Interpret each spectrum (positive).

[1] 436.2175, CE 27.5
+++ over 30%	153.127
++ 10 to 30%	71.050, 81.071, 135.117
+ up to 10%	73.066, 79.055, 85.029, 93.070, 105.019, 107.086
Likely formula C19H30O10 ([M+NH4]+, ion C19H34NO10+). Confidence 1.00.
Peak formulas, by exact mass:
- 153.127: C10H17O+
- 135.117: C10H15+
- 107.086: C8H11+
- 93.070: C7H9+
- 81.071: C6H9+
- 71.050: C4H7O+

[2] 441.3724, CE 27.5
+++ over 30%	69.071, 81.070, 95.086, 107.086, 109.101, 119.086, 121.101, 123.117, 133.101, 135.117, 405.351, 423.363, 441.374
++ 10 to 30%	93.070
Ion formula C30H49O2+; adduct and structure open. Likely class: Prenol lipids. Confidence 1.00.
Possible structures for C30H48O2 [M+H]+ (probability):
- allobetulone, CC1(C)CCC23CCC4(C)C(CCC5C6(C)CCC(=O)C(C)(C)C6CCC54C)C2C1OC3 (8%)
- Betulinaldehyde, C=C(C)C1CCC2(C=O)CCC3(C)C(CCC4C5(C)CCC(O)C(C)(C)C5CCC43C)C12 (4%)
- CC1(C)CCC23CCC4(C)C(CCC5C6(C)C(=O)CCC(C)(C)C6CCC54C)C2C1OC3 (4%)
- C=C(C=O)C1CCC2(C)CCC3(C)C(CCC4C5(C)CCC(O)C(C)(C)C5CCC43C)C12 (3%)
- other (81%)
Peak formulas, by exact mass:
- 441.374: C30H49O2+ precursor
- 423.363: C30H47O+ loss of H2O
- 405.351: C30H45+ loss of 2 H2O
- 135.117: C10H15+
- 133.101: C10H13+
- 123.117: C9H15+
- 121.101: C9H13+
- 119.086: C9H11+
- 109.101: C8H13+
- 107.086: C8H11+
- 95.086: C7H11+
- 93.070: C7H9+
- 81.070: C6H9+
- 69.071: C5H9+

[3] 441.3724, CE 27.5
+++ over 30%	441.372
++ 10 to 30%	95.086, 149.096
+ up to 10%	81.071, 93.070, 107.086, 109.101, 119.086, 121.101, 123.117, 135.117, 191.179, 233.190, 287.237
Likely formula C30H48O2 ([M+H]+, ion C30H49O2+). Confidence 0.81.
Possible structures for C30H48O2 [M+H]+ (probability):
- allobetulone, CC1(C)CCC23CCC4(C)C(CCC5C6(C)CCC(=O)C(C)(C)C6CCC54C)C2C1OC3 (8%)
- Canophyllal, CC1C(=O)CCC2C1(C)CCC1C2(C)CCC2(C)C3CC(C)(C)CCC3(C=O)CCC12C (6%)
- other (86%)
Peak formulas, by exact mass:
- 441.372: C30H49O2+ precursor
- 287.237: C20H31O+ loss of C10H18O
- 233.190: C16H25O+
- 191.179: C14H23+
- 149.096: C10H13O+
- 135.117: C10H15+
- 123.117: C9H15+
- 121.101: C9H13+
- 119.086: C9H11+
- 109.101: C8H13+
- 107.086: C8H11+
- 95.086: C7H11+
- 93.070: C7H9+
- 81.071: C6H9+

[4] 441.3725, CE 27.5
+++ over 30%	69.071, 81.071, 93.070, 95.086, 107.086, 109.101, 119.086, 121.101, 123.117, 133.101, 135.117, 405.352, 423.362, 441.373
Ion formula C30H49O2+; adduct and structure open. Likely class: Prenol lipids. Confidence 1.00.
Possible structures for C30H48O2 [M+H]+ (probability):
- allobetulone, CC1(C)CCC23CCC4(C)C(CCC5C6(C)CCC(=O)C(C)(C)C6CCC54C)C2C1OC3 (8%)
- Betulinaldehyde, C=C(C)C1CCC2(C=O)CCC3(C)C(CCC4C5(C)CCC(O)C(C)(C)C5CCC43C)C12 (4%)
- CC1(C)CCC23CCC4(C)C(CCC5C6(C)C(=O)CCC(C)(C)C6CCC54C)C2C1OC3 (4%)
- C=C(C=O)C1CCC2(C)CCC3(C)C(CCC4C5(C)CCC(O)C(C)(C)C5CCC43C)C12 (3%)
- other (81%)
Peak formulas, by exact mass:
- 441.373: C30H49O2+ precursor
- 423.362: C30H47O+ loss of H2O
- 405.352: C30H45+ loss of 2 H2O
- 135.117: C10H15+
- 133.101: C10H13+
- 123.117: C9H15+
- 121.101: C9H13+
- 119.086: C9H11+
- 109.101: C8H13+
- 107.086: C8H11+
- 95.086: C7H11+
- 93.070: C7H9+
- 81.071: C6H9+
- 69.071: C5H9+

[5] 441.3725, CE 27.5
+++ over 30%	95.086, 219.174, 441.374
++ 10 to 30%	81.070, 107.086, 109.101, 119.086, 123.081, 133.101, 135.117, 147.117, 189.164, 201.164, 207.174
Level 4: C30H49O2+.
Peak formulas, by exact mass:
- 441.374: C30H49O2+ precursor
- 219.174: C15H23O+
- 207.174: C14H23O+
- 201.164: C15H21+
- 189.164: C14H21+
- 147.117: C11H15+
- 135.117: C10H15+
- 133.101: C10H13+
- 123.081: C8H11O+
- 119.086: C9H11+
- 109.101: C8H13+
- 107.086: C8H11+
- 95.086: C7H11+
- 81.070: C6H9+

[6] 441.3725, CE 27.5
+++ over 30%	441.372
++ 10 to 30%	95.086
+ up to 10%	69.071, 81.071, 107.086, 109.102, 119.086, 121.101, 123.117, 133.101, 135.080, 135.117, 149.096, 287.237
Likely formula C30H48O2 ([M+H]+, ion C30H49O2+). Confidence 0.81.
Possible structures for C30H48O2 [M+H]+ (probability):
- allobetulone, CC1(C)CCC23CCC4(C)C(CCC5C6(C)CCC(=O)C(C)(C)C6CCC54C)C2C1OC3 (8%)
- Canophyllal, CC1C(=O)CCC2C1(C)CCC1C2(C)CCC2(C)C3CC(C)(C)CCC3(C=O)CCC12C (6%)
- other (86%)
Peak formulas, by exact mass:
- 441.372: C30H49O2+ precursor
- 287.237: C20H31O+ loss of C10H18O
- 149.096: C10H13O+
- 135.117: C10H15+
- 135.080: C9H11O+
- 133.101: C10H13+
- 123.117: C9H15+
- 121.101: C9H13+
- 119.086: C9H11+
- 109.102: C8H13+
- 107.086: C8H11+
- 95.086: C7H11+
- 81.071: C6H9+
- 69.071: C5H9+

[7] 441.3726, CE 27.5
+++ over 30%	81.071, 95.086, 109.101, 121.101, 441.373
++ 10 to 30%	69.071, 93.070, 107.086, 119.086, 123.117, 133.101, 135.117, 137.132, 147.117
Ion formula C30H49O2+; adduct and structure open. Likely class: Prenol lipids. Confidence 1.00.
Possible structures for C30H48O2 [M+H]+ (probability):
- allobetulone, CC1(C)CCC23CCC4(C)C(CCC5C6(C)CCC(=O)C(C)(C)C6CCC54C)C2C1OC3 (8%)
- Betulinaldehyde, C=C(C)C1CCC2(C=O)CCC3(C)C(CCC4C5(C)CCC(O)C(C)(C)C5CCC43C)C12 (4%)
- CC1(C)CCC23CCC4(C)C(CCC5C6(C)C(=O)CCC(C)(C)C6CCC54C)C2C1OC3 (4%)
- C=C(C=O)C1CCC2(C)CCC3(C)C(CCC4C5(C)CCC(O)C(C)(C)C5CCC43C)C12 (3%)
- other (81%)
Peak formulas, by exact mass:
- 441.373: C30H49O2+ precursor
- 147.117: C11H15+
- 137.132: C10H17+
- 135.117: C10H15+
- 133.101: C10H13+
- 123.117: C9H15+
- 121.101: C9H13+
- 119.086: C9H11+
- 109.101: C8H13+
- 107.086: C8H11+
- 95.086: C7H11+
- 93.070: C7H9+
- 81.071: C6H9+
- 69.071: C5H9+

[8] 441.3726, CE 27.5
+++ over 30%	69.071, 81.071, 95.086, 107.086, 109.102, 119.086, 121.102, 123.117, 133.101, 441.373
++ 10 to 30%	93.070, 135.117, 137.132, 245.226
Ion formula C30H49O2+; adduct and structure open. Likely class: Prenol lipids. Confidence 1.00.
Peak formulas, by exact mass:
- 441.373: C30H49O2+ precursor
- 245.226: C18H29+ loss of C12H20O2
- 137.132: C10H17+
- 135.117: C10H15+
- 133.101: C10H13+
- 123.117: C9H15+
- 121.102: C9H13+
- 119.086: C9H11+
- 109.102: C8H13+
- 107.086: C8H11+
- 95.086: C7H11+
- 93.070: C7H9+
- 81.071: C6H9+
- 69.071: C5H9+

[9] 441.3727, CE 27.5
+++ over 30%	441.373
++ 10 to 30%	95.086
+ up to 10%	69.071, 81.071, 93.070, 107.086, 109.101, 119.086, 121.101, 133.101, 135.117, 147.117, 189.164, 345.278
Ion formula C30H49O2+; adduct and structure open. Likely class: Prenol lipids. Confidence 1.00.
Possible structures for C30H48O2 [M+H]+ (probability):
- allobetulone, CC1(C)CCC23CCC4(C)C(CCC5C6(C)CCC(=O)C(C)(C)C6CCC54C)C2C1OC3 (8%)
- Betulinaldehyde, C=C(C)C1CCC2(C=O)CCC3(C)C(CCC4C5(C)CCC(O)C(C)(C)C5CCC43C)C12 (4%)
- CC1(C)CCC23CCC4(C)C(CCC5C6(C)C(=O)CCC(C)(C)C6CCC54C)C2C1OC3 (4%)
- C=C(C=O)C1CCC2(C)CCC3(C)C(CCC4C5(C)CCC(O)C(C)(C)C5CCC43C)C12 (3%)
- other (81%)
Peak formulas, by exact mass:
- 441.373: C30H49O2+ precursor
- 345.278: C23H37O2+ loss of C7H12
- 189.164: C14H21+
- 147.117: C11H15+
- 135.117: C10H15+
- 133.101: C10H13+
- 121.101: C9H13+
- 119.086: C9H11+
- 109.101: C8H13+
- 107.086: C8H11+
- 95.086: C7H11+
- 93.070: C7H9+
- 81.071: C6H9+
- 69.071: C5H9+

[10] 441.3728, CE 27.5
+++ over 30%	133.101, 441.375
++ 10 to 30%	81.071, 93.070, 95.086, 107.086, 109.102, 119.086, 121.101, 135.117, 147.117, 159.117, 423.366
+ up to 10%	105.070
Ion formula C30H49O2+; adduct and structure open. Likely class: Prenol lipids. Confidence 1.00.
Possible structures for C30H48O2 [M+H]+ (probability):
- allobetulone, CC1(C)CCC23CCC4(C)C(CCC5C6(C)CCC(=O)C(C)(C)C6CCC54C)C2C1OC3 (8%)
- Betulinaldehyde, C=C(C)C1CCC2(C=O)CCC3(C)C(CCC4C5(C)CCC(O)C(C)(C)C5CCC43C)C12 (4%)
- CC1(C)CCC23CCC4(C)C(CCC5C6(C)C(=O)CCC(C)(C)C6CCC54C)C2C1OC3 (4%)
- C=C(C=O)C1CCC2(C)CCC3(C)C(CCC4C5(C)CCC(O)C(C)(C)C5CCC43C)C12 (3%)
- other (81%)
Peak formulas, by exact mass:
- 441.375: C30H49O2+ precursor
- 159.117: C12H15+
- 147.117: C11H15+
- 135.117: C10H15+
- 133.101: C10H13+
- 121.101: C9H13+
- 119.086: C9H11+
- 109.102: C8H13+
- 107.086: C8H11+
- 105.070: C8H9+
- 95.086: C7H11+
- 93.070: C7H9+
- 81.071: C6H9+

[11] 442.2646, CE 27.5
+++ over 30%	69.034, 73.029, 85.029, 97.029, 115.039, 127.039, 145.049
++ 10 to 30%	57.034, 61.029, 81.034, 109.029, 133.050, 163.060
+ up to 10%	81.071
Putatively 2-octoxy-6-[[(2S,3R,4S,5R)-3,4,5-trihydroxyoxan-2-yl]oxymethyl]oxane-3,4,5-triol (C19H36O10, [M+NH4]+): CCCCCCCCOC1OC(COC2OCC(O)C(O)C2O)C(O)C(O)C1O No standard was run, so an isomer is possible. Compound class: Lipids and lipid-like molecules / Fatty Acyls.
Peak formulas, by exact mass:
- 163.060: C6H11O5+
- 145.049: C6H9O4+
- 133.050: C5H9O4+
- 127.039: C6H7O3+
- 115.039: C5H7O3+
- 109.029: C6H5O2+
- 97.029: C5H5O2+
- 85.029: C4H5O2+
- 81.034: C5H5O+
- 73.029: C3H5O2+
- 69.034: C4H5O+
- 61.029: C2H5O2+
- 57.034: C3H5O+

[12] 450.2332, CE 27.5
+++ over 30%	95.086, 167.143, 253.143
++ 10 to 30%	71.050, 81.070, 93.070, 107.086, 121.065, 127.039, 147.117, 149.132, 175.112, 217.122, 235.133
Likely formula C20H32O10 ([M+NH4]+, ion C20H36NO10+). Confidence 0.96.
Peak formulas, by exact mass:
- 253.143: C14H21O4+ loss of C6H15NO6
- 235.133: C14H19O3+
- 217.122: C14H17O2+
- 175.112: C12H15O+
- 167.143: C11H19O+
- 149.132: C11H17+
- 147.117: C11H15+
- 127.039: C6H7O3+
- 121.065: C8H9O+
- 107.086: C8H11+
- 95.086: C7H11+
- 93.070: C7H9+
- 81.070: C6H9+
- 71.050: C4H7O+

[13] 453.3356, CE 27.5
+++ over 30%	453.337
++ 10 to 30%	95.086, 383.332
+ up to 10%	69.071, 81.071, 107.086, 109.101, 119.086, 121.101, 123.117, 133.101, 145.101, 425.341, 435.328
Ion formula C30H45O3+; adduct and structure open. Confidence 1.00.
Peak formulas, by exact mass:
- 453.337: C30H45O3+ precursor
- 435.328: C30H43O2+ loss of H2O
- 425.341: C29H45O2+ loss of CO
- 383.332: C27H43O+ loss of C3H2O2
- 145.101: C11H13+
- 133.101: C10H13+
- 123.117: C9H15+
- 121.101: C9H13+
- 119.086: C9H11+
- 109.101: C8H13+
- 107.086: C8H11+
- 95.086: C7H11+
- 81.071: C6H9+
- 69.071: C5H9+

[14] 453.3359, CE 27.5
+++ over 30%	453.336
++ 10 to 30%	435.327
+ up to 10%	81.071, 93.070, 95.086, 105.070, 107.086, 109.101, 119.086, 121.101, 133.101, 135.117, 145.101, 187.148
Ion formula C30H45O3+; adduct and structure open. Likely class: Prenol lipids. Confidence 1.00.
Peak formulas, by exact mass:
- 453.336: C30H45O3+ precursor
- 435.327: C30H43O2+ loss of H2O
- 187.148: C14H19+
- 145.101: C11H13+
- 135.117: C10H15+
- 133.101: C10H13+
- 121.101: C9H13+
- 119.086: C9H11+
- 109.101: C8H13+
- 107.086: C8H11+
- 105.070: C8H9+
- 95.086: C7H11+
- 93.070: C7H9+
- 81.071: C6H9+

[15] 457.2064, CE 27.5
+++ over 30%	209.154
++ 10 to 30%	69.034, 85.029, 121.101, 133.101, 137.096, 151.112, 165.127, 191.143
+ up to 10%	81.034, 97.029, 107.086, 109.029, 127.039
Ion formula C22H33O10+; adduct and structure open. Confidence 0.99.
Peak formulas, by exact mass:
- 209.154: C13H21O2+
- 191.143: C13H19O+
- 165.127: C11H17O+
- 151.112: C10H15O+
- 137.096: C9H13O+
- 133.101: C10H13+
- 127.039: C6H7O3+
- 121.101: C9H13+
- 109.029: C6H5O2+
- 107.086: C8H11+
- 97.029: C5H5O2+
- 85.029: C4H5O2+
- 81.034: C5H5O+
- 69.034: C4H5O+

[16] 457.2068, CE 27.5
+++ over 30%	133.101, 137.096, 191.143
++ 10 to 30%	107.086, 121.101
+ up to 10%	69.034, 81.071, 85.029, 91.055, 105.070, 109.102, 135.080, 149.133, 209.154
Ion formula C22H33O10+; adduct and structure open. Likely class: Fatty Acyls. Confidence 0.98.
Peak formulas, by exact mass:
- 209.154: C13H21O2+
- 191.143: C13H19O+
- 149.133: C11H17+
- 137.096: C9H13O+
- 135.080: C9H11O+
- 133.101: C10H13+
- 121.101: C9H13+
- 109.102: C8H13+
- 107.086: C8H11+
- 105.070: C8H9+
- 91.055: C7H7+
- 85.029: C4H5O2+
- 81.071: C6H9+
- 69.034: C4H5O+

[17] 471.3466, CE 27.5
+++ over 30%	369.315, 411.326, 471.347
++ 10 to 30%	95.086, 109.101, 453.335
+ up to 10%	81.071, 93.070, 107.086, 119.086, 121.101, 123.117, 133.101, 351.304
Ion formula C30H47O4+; adduct and structure open. Confidence 0.95.
Peak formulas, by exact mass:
- 471.347: C30H47O4+ precursor
- 453.335: C30H45O3+ loss of H2O
- 411.326: C28H43O2+ loss of C2H4O2
- 369.315: C26H41O+ loss of C4H6O3
- 351.304: C26H39+ loss of C4H8O4
- 133.101: C10H13+
- 123.117: C9H15+
- 121.101: C9H13+
- 119.086: C9H11+
- 109.101: C8H13+
- 107.086: C8H11+
- 95.086: C7H11+
- 93.070: C7H9+
- 81.071: C6H9+

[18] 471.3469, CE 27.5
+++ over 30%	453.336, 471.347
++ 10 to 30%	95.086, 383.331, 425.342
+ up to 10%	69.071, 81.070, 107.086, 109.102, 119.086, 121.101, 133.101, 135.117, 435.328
Level 4: C30H47O4+.
Peak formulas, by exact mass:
- 471.347: C30H47O4+ precursor
- 453.336: C30H45O3+ loss of H2O
- 435.328: C30H43O2+ loss of 2 H2O
- 425.342: C29H45O2+ loss of CH2O2
- 383.331: C27H43O+ loss of C3H4O3
- 135.117: C10H15+
- 133.101: C10H13+
- 121.101: C9H13+
- 119.086: C9H11+
- 109.102: C8H13+
- 107.086: C8H11+
- 95.086: C7H11+
- 81.070: C6H9+
- 69.071: C5H9+

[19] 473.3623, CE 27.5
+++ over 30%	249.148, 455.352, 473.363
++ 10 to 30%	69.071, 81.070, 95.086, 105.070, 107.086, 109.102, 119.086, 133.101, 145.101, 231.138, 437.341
Likely formula C30H48O4 ([M+H]+, ion C30H49O4+). Confidence 0.92.
Peak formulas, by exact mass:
- 473.363: C30H49O4+ precursor
- 455.352: C30H47O3+ loss of H2O
- 437.341: C30H45O2+ loss of 2 H2O
- 249.148: C15H21O3+
- 231.138: C15H19O2+
- 145.101: C11H13+
- 133.101: C10H13+
- 119.086: C9H11+
- 109.102: C8H13+
- 107.086: C8H11+
- 105.070: C8H9+
- 95.086: C7H11+
- 81.070: C6H9+
- 69.071: C5H9+

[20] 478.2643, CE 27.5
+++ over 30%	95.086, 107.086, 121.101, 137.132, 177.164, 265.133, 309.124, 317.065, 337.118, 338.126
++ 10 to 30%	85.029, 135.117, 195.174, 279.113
Likely formula C22H36O10 ([M+NH4]+, ion C22H40NO10+). Confidence 0.92.
Peak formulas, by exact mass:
- 195.174: C13H23O+
- 177.164: C13H21+
- 137.132: C10H17+
- 135.117: C10H15+
- 121.101: C9H13+
- 107.086: C8H11+
- 95.086: C7H11+
- 85.029: C4H5O2+

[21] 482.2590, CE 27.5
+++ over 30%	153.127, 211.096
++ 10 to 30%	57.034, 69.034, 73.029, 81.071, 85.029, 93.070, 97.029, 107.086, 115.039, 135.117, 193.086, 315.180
Ion formula C21H40NO11+; adduct and structure open. Confidence 1.00.
Peak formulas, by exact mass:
- 315.180: C16H27O6+ loss of C5H13NO5
- 211.096: C11H15O4+
- 193.086: C11H13O3+
- 153.127: C10H17O+
- 135.117: C10H15+
- 115.039: C5H7O3+
- 107.086: C8H11+
- 97.029: C5H5O2+
- 93.070: C7H9+
- 85.029: C4H5O2+
- 81.071: C6H9+
- 73.029: C3H5O2+
- 69.034: C4H5O+
- 57.034: C3H5O+

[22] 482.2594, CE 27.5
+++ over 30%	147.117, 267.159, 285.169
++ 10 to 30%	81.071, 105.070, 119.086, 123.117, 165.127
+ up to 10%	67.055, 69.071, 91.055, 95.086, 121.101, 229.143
Likely formula C21H36O11 ([M+NH4]+, ion C21H40NO11+). Confidence 0.93.
Peak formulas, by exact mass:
- 285.169: C15H25O5+ loss of C6H15NO6
- 229.143: C12H21O4+
- 165.127: C11H17O+
- 147.117: C11H15+
- 123.117: C9H15+
- 121.101: C9H13+
- 119.086: C9H11+
- 105.070: C8H9+
- 95.086: C7H11+
- 91.055: C7H7+
- 81.071: C6H9+
- 69.071: C5H9+
- 67.055: C5H7+

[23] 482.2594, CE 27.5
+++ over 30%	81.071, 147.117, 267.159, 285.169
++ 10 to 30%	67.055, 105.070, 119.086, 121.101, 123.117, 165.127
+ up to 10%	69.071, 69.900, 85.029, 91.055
Likely formula C21H36O11 ([M+NH4]+, ion C21H40NO11+). Confidence 0.93.
Peak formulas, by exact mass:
- 285.169: C15H25O5+ loss of C6H15NO6
- 165.127: C11H17O+
- 147.117: C11H15+
- 123.117: C9H15+
- 121.101: C9H13+
- 119.086: C9H11+
- 105.070: C8H9+
- 91.055: C7H7+
- 85.029: C4H5O2+
- 81.071: C6H9+
- 69.071: C5H9+
- 67.055: C5H7+

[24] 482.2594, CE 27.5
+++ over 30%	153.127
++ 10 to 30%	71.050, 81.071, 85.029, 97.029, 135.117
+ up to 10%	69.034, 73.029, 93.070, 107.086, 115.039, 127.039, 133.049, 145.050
Likely formula C21H36O11 ([M+NH4]+, ion C21H40NO11+). Confidence 0.96.
Possible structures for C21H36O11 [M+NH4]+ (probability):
- C=CC1(C)CCC(C(C)(C)OC2OC(COC3OCC(O)(CO)C3O)C(O)C(O)C2O)O1 (13%)
- CC1(C)C2CCC(O)(COC3OC(COC4OCC(O)(CO)C4O)C(O)C(O)C3O)C1C2 (4%)
- CC1(C)OC2(C)CCC1CC2OC1OC(COC2OCC(O)(CO)C2O)C(O)C(O)C1O (4%)
- Linalool oxide D 3-[apiosyl-(1->6)-glucoside], C=CC1(C)CCC(OC2OC(COC3OCC(O)(CO)C3O)C(O)C(O)C2O)C(C)(C)O1 (4%)
- other (75%)
Peak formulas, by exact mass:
- 153.127: C10H17O+
- 145.050: C6H9O4+
- 135.117: C10H15+
- 133.049: C5H9O4+
- 127.039: C6H7O3+
- 107.086: C8H11+
- 97.029: C5H5O2+
- 93.070: C7H9+
- 85.029: C4H5O2+
- 81.071: C6H9+
- 73.029: C3H5O2+
- 71.050: C4H7O+
- 69.034: C4H5O+

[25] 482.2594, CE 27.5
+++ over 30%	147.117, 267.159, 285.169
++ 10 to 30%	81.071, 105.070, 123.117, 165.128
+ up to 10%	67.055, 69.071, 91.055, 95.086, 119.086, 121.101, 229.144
Likely formula C21H36O11 ([M+NH4]+, ion C21H40NO11+). Confidence 0.93.
Peak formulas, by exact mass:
- 285.169: C15H25O5+ loss of C6H15NO6
- 229.144: C12H21O4+
- 165.128: C11H17O+
- 147.117: C11H15+
- 123.117: C9H15+
- 121.101: C9H13+
- 119.086: C9H11+
- 105.070: C8H9+
- 95.086: C7H11+
- 91.055: C7H7+
- 81.071: C6H9+
- 69.071: C5H9+
- 67.055: C5H7+

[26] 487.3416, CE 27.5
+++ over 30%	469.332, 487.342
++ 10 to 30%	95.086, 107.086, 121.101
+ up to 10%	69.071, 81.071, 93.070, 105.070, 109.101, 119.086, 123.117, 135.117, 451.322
Likely formula C30H46O5 ([M+H]+, ion C30H47O5+). Confidence 0.83.
Possible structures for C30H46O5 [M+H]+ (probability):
- CC(CC(=O)CC(C)C1CCC2(C)C3=C(CCC12C)C1(C)CCC(O)C(C)(C)C1CC3=O)C(=O)O (9%)
- 11-Anhydro-16-oxoalisol A, CC(CC(O)C(O)C(C)(C)O)C1=C2C=CC3C4(C)CCC(=O)C(C)(C)C4CCC3(C)C2(C)CC1=O (6%)
- other (85%)
Peak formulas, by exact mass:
- 487.342: C30H47O5+ precursor
- 469.332: C30H45O4+ loss of H2O
- 451.322: C30H43O3+ loss of 2 H2O
- 135.117: C10H15+
- 123.117: C9H15+
- 121.101: C9H13+
- 119.086: C9H11+
- 109.101: C8H13+
- 107.086: C8H11+
- 105.070: C8H9+
- 95.086: C7H11+
- 93.070: C7H9+
- 81.071: C6H9+
- 69.071: C5H9+

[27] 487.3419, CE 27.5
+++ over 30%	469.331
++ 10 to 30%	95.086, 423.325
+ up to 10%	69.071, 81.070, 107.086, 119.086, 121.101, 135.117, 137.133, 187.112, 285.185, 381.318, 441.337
Ion formula C30H47O5+; adduct and structure open. Confidence 1.00.
Peak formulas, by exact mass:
- 469.331: C30H45O4+ loss of H2O
- 441.337: C29H45O3+ loss of CH2O2
- 423.325: C29H43O2+ loss of CH2O2 + H2O
- 285.185: C19H25O2+
- 187.112: C13H15O+
- 137.133: C10H17+
- 135.117: C10H15+
- 121.101: C9H13+
- 107.086: C8H11+
- 95.086: C7H11+
- 81.070: C6H9+
- 69.071: C5H9+

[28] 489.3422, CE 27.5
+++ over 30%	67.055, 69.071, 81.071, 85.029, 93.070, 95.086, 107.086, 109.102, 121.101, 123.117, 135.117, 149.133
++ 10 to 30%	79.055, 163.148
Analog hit: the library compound | C=C1C(OC2OC(CO)C(O)C(O)C2O)CC2C(C)(C)C(O)CCC2(C)C1CCC(C)=CCO | [M+H]+ | delta +4.0313 | +H4. That gives C26H48O8 ([M+H]+). The link is tentative.
Peak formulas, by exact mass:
- 163.148: C12H19+
- 149.133: C11H17+
- 135.117: C10H15+
- 123.117: C9H15+
- 121.101: C9H13+
- 109.102: C8H13+
- 107.086: C8H11+
- 95.086: C7H11+
- 93.070: C7H9+
- 85.029: C4H5O2+
- 81.071: C6H9+
- 79.055: C6H7+
- 69.071: C5H9+
- 67.055: C5H7+

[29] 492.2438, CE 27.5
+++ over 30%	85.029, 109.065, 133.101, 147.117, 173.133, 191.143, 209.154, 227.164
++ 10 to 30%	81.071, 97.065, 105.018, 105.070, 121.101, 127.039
Likely formula C22H34O11 ([M+NH4]+, ion C22H38NO11+). Confidence 0.97.
Peak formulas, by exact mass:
- 227.164: C13H23O3+
- 209.154: C13H21O2+
- 191.143: C13H19O+
- 173.133: C13H17+
- 147.117: C11H15+
- 133.101: C10H13+
- 127.039: C6H7O3+
- 121.101: C9H13+
- 109.065: C7H9O+
- 105.070: C8H9+
- 105.018: C3H5O4+
- 97.065: C6H9O+
- 85.029: C4H5O2+
- 81.071: C6H9+

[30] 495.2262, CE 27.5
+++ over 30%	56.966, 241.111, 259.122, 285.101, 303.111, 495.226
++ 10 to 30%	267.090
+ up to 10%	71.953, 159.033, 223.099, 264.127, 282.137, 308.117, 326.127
Unknown.

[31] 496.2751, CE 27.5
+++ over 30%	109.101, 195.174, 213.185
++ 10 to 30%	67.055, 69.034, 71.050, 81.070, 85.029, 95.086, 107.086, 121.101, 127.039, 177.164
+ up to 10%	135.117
Likely formula C22H38O11 ([M+NH4]+, ion C22H42NO11+). Confidence 0.97.
Peak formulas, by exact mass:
- 213.185: C13H25O2+
- 195.174: C13H23O+
- 177.164: C13H21+
- 135.117: C10H15+
- 127.039: C6H7O3+
- 121.101: C9H13+
- 109.101: C8H13+
- 107.086: C8H11+
- 95.086: C7H11+
- 85.029: C4H5O2+
- 81.070: C6H9+
- 71.050: C4H7O+
- 69.034: C4H5O+
- 67.055: C5H7+

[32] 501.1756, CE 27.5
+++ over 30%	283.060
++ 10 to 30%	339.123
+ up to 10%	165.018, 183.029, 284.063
Unknown.

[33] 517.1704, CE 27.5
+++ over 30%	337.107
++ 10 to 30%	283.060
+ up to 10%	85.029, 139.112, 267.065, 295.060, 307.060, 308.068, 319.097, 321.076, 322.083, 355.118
Ion formula C26H29O11+; adduct and structure open. Confidence 1.00.
Peak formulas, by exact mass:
- 337.107: C20H17O5+ loss of C6H12O6
- 319.097: C20H15O4+ loss of C6H14O7
- 295.060: C17H11O5+
- 283.060: C16H11O5+

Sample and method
Study organism: Lespedeza thunbergii subsp. Formosa
Instrument: Q Exactive
Dataset: Reference metabolome of Lespedeza thunbergii subsp. Formosa, several tissues, redundant spectra removed
